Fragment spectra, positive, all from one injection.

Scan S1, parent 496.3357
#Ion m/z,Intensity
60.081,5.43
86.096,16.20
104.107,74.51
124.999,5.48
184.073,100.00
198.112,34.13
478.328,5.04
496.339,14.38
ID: Ion formula C24H51NO7P+; adduct and structure open. Class: Glycerophospholipids. RT = 6.5 min.
Fragment ions: 60.081 = C3H10N+; 86.096 = C5H12N+; 104.107 = C5H14NO+; 124.999 = C2H6O4P+; 184.073 = C5H15NO4P+; 198.112 = C10H16NO3+; 478.328 = C24H49NO6P+ (H2O lost); 496.339 = C24H51NO7P+ precursor

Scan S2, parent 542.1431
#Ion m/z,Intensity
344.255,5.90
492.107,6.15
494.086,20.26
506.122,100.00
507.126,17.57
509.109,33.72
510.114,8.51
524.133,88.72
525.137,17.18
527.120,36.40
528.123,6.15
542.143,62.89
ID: Ion C30H24NO9+, likely [M+H]+ of C30H23NO9; structure open. RT = 6.6 min.
Chance of each structure for C30H23NO9 [M+H]+: 0.22 CC=CC=Cc1cc2cc3c(c(O)c2c(=O)[nH]1)C1(CC3)C(=O)c2c(O)c3c(c(O)c2C1O)C(=O)C=C(OC)C3=O; 0.06 COC1=C(C(=O)O)C(C)C2(O)C3Nc4c(cc(O)c5c4C(=O)c4c(O)ccc(O)c4C5=O)C2C1c1ccccc13; 0.72 something else
Fragment ions: 492.107 = C29H18NO7+ (CH6O2 lost); 494.086 = C28H16NO8+ (C2H8O lost); 506.122 = C30H20NO7+ (2 H2O lost); 509.109 = C29H19NO8+•; 524.133 = C30H22NO8+ (H2O lost); 527.120 = C29H21NO9+•; 542.143 = C30H24NO9+ precursor

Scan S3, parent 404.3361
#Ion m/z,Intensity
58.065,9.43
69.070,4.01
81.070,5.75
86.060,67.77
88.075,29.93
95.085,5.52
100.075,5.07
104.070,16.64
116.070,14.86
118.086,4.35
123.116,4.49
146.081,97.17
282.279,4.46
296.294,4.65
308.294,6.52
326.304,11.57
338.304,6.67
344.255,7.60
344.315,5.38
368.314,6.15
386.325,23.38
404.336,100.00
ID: Ion formula C22H46NO5+; adduct and structure open. RT = 6.3 min.
Fragment ions: 58.065 = C3H8N+; 69.070 = C5H9+; 81.070 = C6H9+; 86.060 = C4H8NO+; 88.075 = C4H10NO+; 95.085 = C7H11+; 100.075 = C5H10NO+; 104.070 = C4H10NO2+; 116.070 = C5H10NO2+; 118.086 = C5H12NO2+; 123.116 = C9H15+; 146.081 = C6H12NO3+; 282.279 = C18H36NO+; 296.294 = C19H38NO+; 308.294 = C20H38NO+ (C2H8O4 lost); 326.304 = C20H40NO2+ (C2H6O3 lost); 338.304 = C21H40NO2+ (CH6O3 lost); 344.315 = C20H42NO3+ (C2H4O2 lost); 368.314 = C22H42NO3+ (2 H2O lost); 386.325 = C22H44NO4+ (H2O lost); 404.336 = C22H46NO5+ precursor

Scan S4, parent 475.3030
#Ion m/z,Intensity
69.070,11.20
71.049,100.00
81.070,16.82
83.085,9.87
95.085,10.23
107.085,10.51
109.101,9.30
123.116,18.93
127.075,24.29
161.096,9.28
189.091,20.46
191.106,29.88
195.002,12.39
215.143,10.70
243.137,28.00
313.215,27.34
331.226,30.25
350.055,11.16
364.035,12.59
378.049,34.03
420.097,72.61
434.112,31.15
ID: Ion C24H44KN4O3+, likely [M+K]+ of C24H44N4O3; structure open. Class: Carboxylic acids and derivatives. Another ion of the same compound would help confirm this. RT = 6.1 min.
Fragment ions: 69.070 = C5H9+; 71.049 = C4H7O+; 81.070 = C6H9+; 83.085 = C6H11+; 95.085 = C7H11+; 107.085 = C8H11+; 109.101 = C8H13+; 123.116 = C9H15+; 127.075 = C7H11O2+; 161.096 = C11H13O+; 189.091 = C12H13O2+; 191.106 = C12H15O2+; 215.143 = C15H19O+; 243.137 = C16H19O2+; 313.215 = C21H29O2+

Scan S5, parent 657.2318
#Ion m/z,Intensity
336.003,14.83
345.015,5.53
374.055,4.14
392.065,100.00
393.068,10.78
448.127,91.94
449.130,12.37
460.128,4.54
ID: No annotation. RT = 6.2 min

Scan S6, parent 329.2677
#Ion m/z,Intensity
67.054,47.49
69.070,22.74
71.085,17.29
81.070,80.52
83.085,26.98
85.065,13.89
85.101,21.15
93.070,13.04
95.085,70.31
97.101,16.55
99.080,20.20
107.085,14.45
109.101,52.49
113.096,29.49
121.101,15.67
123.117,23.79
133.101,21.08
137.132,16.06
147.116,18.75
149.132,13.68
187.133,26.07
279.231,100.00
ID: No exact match. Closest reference: FA 18:1;O2 ([M+H]+ 315.2530), shifted by +14.0157 (+CH2). Ion C19H37O4+, neutral C19H36O4. Suggests one more CH2 (methylated form or homolog). Treat the relationship as a lead only. RT = 6.5 min.
Fragment ions: 67.054 = C5H7+; 69.070 = C5H9+; 71.085 = C5H11+; 81.070 = C6H9+; 83.085 = C6H11+; 85.065 = C5H9O+; 85.101 = C6H13+; 93.070 = C7H9+; 95.085 = C7H11+; 97.101 = C7H13+; 99.080 = C6H11O+; 107.085 = C8H11+; 109.101 = C8H13+; 113.096 = C7H13O+; 121.101 = C9H13+; 123.117 = C9H15+; 133.101 = C10H13+; 137.132 = C10H17+; 147.116 = C11H15+; 149.132 = C11H17+; 187.133 = C10H19O3+; 279.231 = C18H31O2+ (CH6O2 lost)

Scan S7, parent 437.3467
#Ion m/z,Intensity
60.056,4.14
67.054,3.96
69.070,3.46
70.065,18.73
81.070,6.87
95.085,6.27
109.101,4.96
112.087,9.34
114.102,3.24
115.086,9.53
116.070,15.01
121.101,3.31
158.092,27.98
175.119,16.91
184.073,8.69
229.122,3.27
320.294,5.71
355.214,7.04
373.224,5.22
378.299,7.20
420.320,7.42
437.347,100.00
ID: Tentative: FA 18:2 amide of arginine (C24H44N4O3, [M+H]+). Class: N-acyl amide. RT = 6.2 min.
Fragment ions: 67.054 = C5H7+; 69.070 = C5H9+; 70.065 = C4H8N+; 81.070 = C6H9+; 95.085 = C7H11+; 109.101 = C8H13+; 112.087 = C5H10N3+; 114.102 = C5H12N3+; 115.086 = C5H11N2O+; 116.070 = C5H10NO2+; 121.101 = C9H13+; 158.092 = C6H12N3O2+; 175.119 = C6H15N4O2+; 378.299 = C23H40NO3+ (CH5N3 lost); 437.347 = C24H45N4O3+ precursor

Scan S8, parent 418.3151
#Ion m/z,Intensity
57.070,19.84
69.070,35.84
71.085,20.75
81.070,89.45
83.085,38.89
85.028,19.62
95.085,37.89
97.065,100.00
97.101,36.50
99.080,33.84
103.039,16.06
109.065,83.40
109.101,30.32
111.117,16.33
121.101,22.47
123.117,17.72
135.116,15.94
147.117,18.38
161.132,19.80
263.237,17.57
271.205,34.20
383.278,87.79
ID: Ion C22H44NO6+, likely [M+NH4]+ of C22H40O6; structure open. RT = 6.6 min.
Fragment ions: 57.070 = C4H9+; 69.070 = C5H9+; 71.085 = C5H11+; 81.070 = C6H9+; 83.085 = C6H11+; 85.028 = C4H5O2+; 95.085 = C7H11+; 97.065 = C6H9O+; 97.101 = C7H13+; 99.080 = C6H11O+; 103.039 = C4H7O3+; 109.065 = C7H9O+; 109.101 = C8H13+; 111.117 = C8H15+; 121.101 = C9H13+; 123.117 = C9H15+; 135.116 = C10H15+; 147.117 = C11H15+; 161.132 = C12H17+; 271.205 = C19H27O+; 383.278 = C22H39O5+ (H2O + NH3 lost)

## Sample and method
Organism: Alternaria
Instrument: Q Exactive
Preparation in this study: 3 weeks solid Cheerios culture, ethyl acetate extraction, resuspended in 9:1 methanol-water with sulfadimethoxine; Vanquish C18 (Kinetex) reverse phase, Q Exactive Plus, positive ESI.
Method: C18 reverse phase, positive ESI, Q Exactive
Material: fungal culture extract
Time: 3 weeks
Extract: ethyl acetate
Data set: Chemical and Genetic Fungal Diversity
Tags: LCMS, ALTERNARIA
